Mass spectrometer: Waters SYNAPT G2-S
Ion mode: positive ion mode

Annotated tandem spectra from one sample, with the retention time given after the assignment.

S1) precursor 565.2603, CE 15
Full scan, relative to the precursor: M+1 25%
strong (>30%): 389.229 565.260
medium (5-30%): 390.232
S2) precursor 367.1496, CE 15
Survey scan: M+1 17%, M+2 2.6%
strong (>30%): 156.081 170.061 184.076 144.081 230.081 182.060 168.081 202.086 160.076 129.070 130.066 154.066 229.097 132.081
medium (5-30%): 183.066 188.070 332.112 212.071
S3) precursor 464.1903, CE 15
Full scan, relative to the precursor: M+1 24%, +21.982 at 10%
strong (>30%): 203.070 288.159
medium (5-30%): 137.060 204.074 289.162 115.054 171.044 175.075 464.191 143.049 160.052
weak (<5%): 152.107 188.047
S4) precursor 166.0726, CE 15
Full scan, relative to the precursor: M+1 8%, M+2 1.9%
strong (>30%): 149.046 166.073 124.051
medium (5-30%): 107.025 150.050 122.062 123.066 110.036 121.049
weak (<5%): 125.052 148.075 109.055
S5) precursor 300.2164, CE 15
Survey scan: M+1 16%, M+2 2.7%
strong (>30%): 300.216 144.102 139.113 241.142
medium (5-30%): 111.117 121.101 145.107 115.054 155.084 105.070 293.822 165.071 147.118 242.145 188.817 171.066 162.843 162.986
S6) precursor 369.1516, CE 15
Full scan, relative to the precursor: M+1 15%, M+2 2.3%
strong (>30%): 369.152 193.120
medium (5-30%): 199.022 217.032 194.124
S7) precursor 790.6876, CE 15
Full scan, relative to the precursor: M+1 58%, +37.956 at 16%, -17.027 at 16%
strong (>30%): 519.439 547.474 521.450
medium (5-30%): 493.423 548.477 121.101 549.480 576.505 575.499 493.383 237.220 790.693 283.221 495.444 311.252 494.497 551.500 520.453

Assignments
S1 (565.2603): C27H42NaO11+; most likely C27H42O11 as [M+Na]+. No structure assigned. (p = 0.99). Retention 6.1 min.
Chance of each structure for C27H42O11 [M+Na]+: Cortolone-3-glucuronide, CC12CC(OC3OC(C(=O)O)C(O)C(O)C3O)CCC1CCC1C2C(=O)CC2(C)C1CCC2(O)C(O)CO: 0.21; CC12CCC(O)CC1CCC1C2C(O)CC2(C)C1CCC2(O)C(=O)COC1OC(C(=O)O)C(O)C(O)C1O: 0.11; CC12CCC(OC3OC(C(=O)O)C(O)C(O)C3O)CC1CCC1C2C(O)CC2(C)C1CCC2(O)C(=O)CO: 0.08; CC12CC(=O)C(OC3OC(C(=O)O)C(O)C(O)C3O)CC1CCC1C2C(O)CC2(C)C1CCC2(O)CCO: 0.05; none of these: 0.55
Assigned peaks: 389.229 C21H34NaO5+; 565.260 C27H42NaO11+ (precursor)
S2 (367.1496): Formula C17H22N2O7, ion [M+H]+. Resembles 1-beta-D-Glucopyranosyl-L-tryptophan (NC(Cc1cn(C2OC(CO)C(O)C(O)C2O)c2ccccc12)C(=O)O) but not peak for peak; possibly an isomer. Retention 1.7 min.
Assigned peaks: 129.070 C10H9+; 130.066 C9H8N+; 132.081 C9H10N+; 144.081 C10H10N+; 156.081 C11H10N+; 160.076 C10H10NO+; 168.081 C12H10N+; 170.061 C11H8NO+; 182.060 C12H8NO+; 184.076 C12H10NO+; 188.070 C11H10NO2+; 202.086 C12H12NO2+; 229.097 C13H13N2O2+; 230.081 C13H12NO3+; 332.112 C17H18NO6+ (H2O + NH3 lost)
S3 (464.1903): C23H30NO9+; most likely C23H29NO9 as [M+H]+. No structure assigned. (p = 0.95). Retention 5.8 min.
Chance of each structure for C23H29NO9 [M+H]+: COc1cc(C=CC=CC(=O)N2CCCCC2)ccc1OC1OC(C(=O)O)C(O)C(O)C1O (in silico): 0.21; COc1ccc(C=CC=CC(=O)N2CCCCC2)cc1OC1OC(C(=O)O)C(O)C(O)C1O (in silico): 0.03; none of these: 0.76
Assigned peaks: 115.054 C9H7+; 137.060 C8H9O2+; 143.049 C10H7O+; 152.107 C9H14NO+; 171.044 C11H7O2+; 175.075 C11H11O2+; 203.070 C12H11O3+; 288.159 C17H22NO3+; 464.191 C23H30NO9+ (precursor)
S4 (166.0726): C6H8N5O+; most likely C6H7N5O as [M+H]+. No structure assigned. Retention 1.0 min.
Chance of each structure for C6H7N5O [M+H]+: 1-Methylguanine, Cn1c(N)nc2nc[nH]c2c1=O: 0.27; 7-MeG, Cn1cnc2nc(N)nc(O)c21: 0.06; 2-amino-9-methanidyl-1,9-dihydropurin-9-ium-6-one, [CH2-][NH+]1C=Nc2c1nc(N)[nH]c2=O: 0.05; none of these: 0.62
Assigned peaks: 107.025 C5H3N2O+ (CH5N3 lost); 110.036 C4H4N3O+ (C2H4N2 lost); 123.066 C5H7N4+ (HNCO lost); 124.051 C5H6N3O+ (CH2N2 lost); 149.046 C6H5N4O+ (NH3 lost); 166.073 C6H8N5O+ (precursor)
S5 (300.2164): The ion is C16H30NO4+. Likely class: Fatty Acyls. Retention 6.1 min.
Assigned peaks: 105.070 C8H9+; 111.117 C8H15+; 115.054 C9H7+; 121.101 C9H13+; 139.113 C9H15O+; 144.102 C7H14NO2+; 147.118 C11H15+; 155.084 C12H11+; 171.066 C8H11O4+; 241.142 C13H21O4+ (C3H9N lost); 300.216 C16H30NO4+ (precursor)
S6 (369.1516): C16H26NaO8+; most likely C16H26O8 as [M+Na]+. No structure assigned. (p = 0.95). Retention 4.4 min.
Assigned peaks: 193.120 C10H18NaO2+; 199.022 C6H8NaO6+; 217.032 C6H10NaO7+; 369.152 C16H26NaO8+ (precursor)
S7 (790.6876): triacylglycerol; TG 46:3; C49H88O6; [M+NH4]+. Retention 13.2 min.
Assigned peaks: 121.101 C9H13+; 237.220 C16H29O+; 493.423 C31H57O4+; 494.497 C32H64NO2+; 495.444 C31H59O4+; 519.439 C33H59O4+; 547.474 C35H63O4+; 551.500 C35H67O4+; 575.499 C37H67O4+; 790.693 C49H92NO6+ (precursor)
